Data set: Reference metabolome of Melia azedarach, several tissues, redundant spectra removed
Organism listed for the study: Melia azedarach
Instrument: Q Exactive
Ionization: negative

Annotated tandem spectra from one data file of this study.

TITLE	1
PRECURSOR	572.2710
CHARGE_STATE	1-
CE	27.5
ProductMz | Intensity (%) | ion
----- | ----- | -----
59.0138 | 4 | C2H3O2-
61.9883 | 100 | 
71.0138 | 1 | 
88.9881 | 2 | 
99.0452 | 2 | 
101.0608 | 3 | 
445.2227 | 1 | 
512.2933 | 1 | 
Result: Formula only (level 4): ion C27H42NO12-; adduct uncertain.

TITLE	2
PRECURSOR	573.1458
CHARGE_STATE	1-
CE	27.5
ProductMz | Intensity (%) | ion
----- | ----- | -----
59.0137 | 7 | C2H3O2-
71.0138 | 8 | C3H3O2-
88.9880 | 13 | C2HO4-
134.0372 | 8 | 
148.0528 | 23 | C9H8O2-•
162.0322 | 18 | C9H6O3-•
164.0475 | 5 | 
175.0253 | 5 | C6H7O6-
175.0405 | 8 | C10H7O3-
177.0554 | 33 | C10H9O3-
191.0709 | 7 | C11H11O3-
195.0652 | 5 | 
207.0665 | 15 | C11H11O4-
223.0606 | 6 | 
232.0375 | 8 | 
245.0815 | 5 | 
247.0612 | 26 | C13H11O5-
249.0761 | 6 | 
251.0560 | 100 | C12H11O6-
271.0598 | 7 | 
285.0774 | 7 | C16H13O5-
289.0717 | 8 | C15H13O6-
291.0509 | 37 | C14H11O7-
307.0839 | 6 | C15H15O7-
349.0915 | 9 | 
351.0721 | 50 | C16H15O9-
469.1328 | 10 | 
513.1246 | 26 | 
Result: Ion formula C24H29O16-; adduct and structure open.

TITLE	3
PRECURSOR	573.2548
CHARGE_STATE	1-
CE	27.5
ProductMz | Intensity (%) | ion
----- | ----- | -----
57.0344 | 3 | 
59.0138 | 100 | C2H3O2-
61.9883 | 21 | 
71.0138 | 27 | C3H3O2-
73.0295 | 27 | C3H5O2-
83.0138 | 8 | C4H3O2-
85.0295 | 11 | C4H5O2-
87.0091 | 2 | 
89.0245 | 10 | C3H5O3-
96.9603 | 3 | 
99.0089 | 3 | 
99.0453 | 9 | C5H7O2-
101.0244 | 26 | C4H5O3-
103.0400 | 4 | 
113.0246 | 9 | C5H5O3-
119.0350 | 3 | 
161.0455 | 5 | C6H9O5-
265.0939 | 3 | 
307.1918 | 7 | C18H27O4-
401.2320 | 4 | 
445.2218 | 5 | 
473.2180 | 9 | C26H33O8-
487.2467 | 3 | 
511.2136 | 11 | 
513.3078 | 16 | 
529.2653 | 88 | C26H41O11-
530.2668 | 5 | 
555.2590 | 9 | 
Result: Ion formula C27H41O13-; adduct and structure open.

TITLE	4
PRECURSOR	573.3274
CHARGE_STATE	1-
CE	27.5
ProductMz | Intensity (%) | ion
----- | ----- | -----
55.0187 | 2 | 
59.0138 | 65 | C2H3O2-
61.9883 | 7 | 
71.0138 | 28 | C3H3O2-
73.0295 | 11 | C3H5O2-
83.0138 | 5 | C4H3O2-
85.0295 | 14 | C4H5O2-
87.0088 | 2 | 
89.0244 | 10 | C3H5O3-
95.0139 | 2 | 
96.9602 | 6 | 
99.0087 | 3 | 
99.0450 | 1 | 
101.0244 | 24 | C4H5O3-
113.0246 | 12 | C5H5O3-
115.0401 | 1 | 
119.0351 | 4 | 
136.9915 | 1 | 
143.0347 | 2 | 
159.0298 | 1 | 
161.0456 | 11 | C6H9O5-
289.1806 | 1 | 
307.1916 | 4 | 
351.2534 | 3 | 
513.3066 | 100 | C27H45O9-
514.3116 | 6 | 
529.2664 | 8 | C26H41O11-
537.2342 | 3 | 
Result: Ion formula C29H49O11-; adduct and structure open.

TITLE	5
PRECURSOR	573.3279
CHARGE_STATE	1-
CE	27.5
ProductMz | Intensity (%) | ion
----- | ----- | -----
55.0188 | 1 | 
59.0138 | 100 | C2H3O2-
61.9884 | 1 | 
71.0138 | 19 | C3H3O2-
73.0294 | 7 | C3H5O2-
74.9910 | 1 | 
83.0138 | 3 | 
85.0295 | 9 | C4H5O2-
87.0088 | 1 | 
89.0244 | 3 | 
95.0139 | 1 | 
99.0089 | 2 | 
101.0244 | 16 | C4H5O3-
113.0244 | 9 | C5H5O3-
136.9914 | 1 | 
143.0351 | 2 | 
159.0298 | 3 | 
161.0455 | 23 | C6H9O5-
351.2532 | 1 | 
513.3063 | 39 | 
514.3091 | 3 | 
573.3199 | 1 | 
Result: Ion formula C29H49O11-; adduct and structure open.

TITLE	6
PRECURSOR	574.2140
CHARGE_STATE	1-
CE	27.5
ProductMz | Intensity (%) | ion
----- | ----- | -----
57.0346 | 1 | 
59.0138 | 26 | C2H3O2-
61.9883 | 100 | 
71.0138 | 7 | C3H3O2-
72.9932 | 1 | 
73.0295 | 2 | 
85.0295 | 5 | C4H5O2-
89.0244 | 3 | 
99.0452 | 3 | 
101.0243 | 4 | C4H5O3-
103.0401 | 8 | C4H7O3-
113.0245 | 2 | 
119.0350 | 1 | 
151.0767 | 2 | 
161.0459 | 1 | 
201.1288 | 1 | 
204.1144 | 1 | 
219.1385 | 3 | 
245.1184 | 1 | 
263.1291 | 2 | 
265.0929 | 10 | C10H17O8-
511.2182 | 35 | 
512.2258 | 2 | 
514.3088 | 1 | 
530.2659 | 2 | 
531.2800 | 4 | 
533.2761 | 1 | 
Result: Best ion formula, uncertain: C25H36NO14-.

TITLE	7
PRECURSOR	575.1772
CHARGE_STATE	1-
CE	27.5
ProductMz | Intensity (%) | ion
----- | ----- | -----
59.0138 | 5 | C2H3O2-
61.9883 | 3 | 
223.0760 | 3 | 
235.0769 | 3 | 
239.0711 | 6 | C15H11O3-
249.0555 | 3 | 
251.0712 | 14 | C16H11O3-
263.0711 | 7 | 
266.0587 | 3 | 
267.0661 | 25 | C16H11O4-
279.0662 | 23 | C17H11O4-
281.0820 | 3 | 
282.0897 | 12 | C17H14O4-•
294.0536 | 8 | 
294.0900 | 8 | 
295.0609 | 9 | 
297.1128 | 5 | 
307.0614 | 4 | C18H11O5-
309.0768 | 9 | C18H13O5-
310.0840 | 3 | 
322.0842 | 9 | 
323.0560 | 23 | C18H11O6-
326.0794 | 9 | 
338.0795 | 21 | C19H14O6-•
341.1028 | 61 | 
353.1028 | 100 | C20H17O6-
354.1067 | 4 | 
371.1138 | 5 | C20H19O7-
Result: Likely formula C28H32O13 ([M-H]-, ion C28H31O13-). Likely class: 2-arylbenzofuran flavonoids.

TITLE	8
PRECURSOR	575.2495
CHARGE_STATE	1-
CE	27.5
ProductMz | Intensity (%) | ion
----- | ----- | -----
57.0345 | 4 | 
59.0138 | 100 | C2H3O2-
60.9931 | 4 | CHO3-
61.9883 | 22 | 
69.0346 | 3 | 
71.0138 | 6 | C3H3O2-
83.0139 | 3 | 
85.0295 | 10 | C4H5O2-
93.0346 | 3 | 
99.0452 | 13 | C5H7O2-
101.0245 | 10 | C4H5O3-
135.0817 | 7 | C9H11O-
137.0607 | 4 | C8H9O2-
323.2031 | 3 | 
351.1945 | 5 | 
367.2276 | 7 | 
369.2055 | 4 | 
411.2175 | 54 | C25H31O5-
412.2192 | 4 | 
429.2277 | 3 | 
455.2066 | 16 | 
471.2385 | 60 | 
472.2435 | 4 | 
497.2101 | 3 | 
515.2275 | 47 | 
516.2324 | 4 | 
531.2810 | 10 | 
533.2768 | 6 | 
Result: Ion formula C30H39O11-; adduct and structure open.
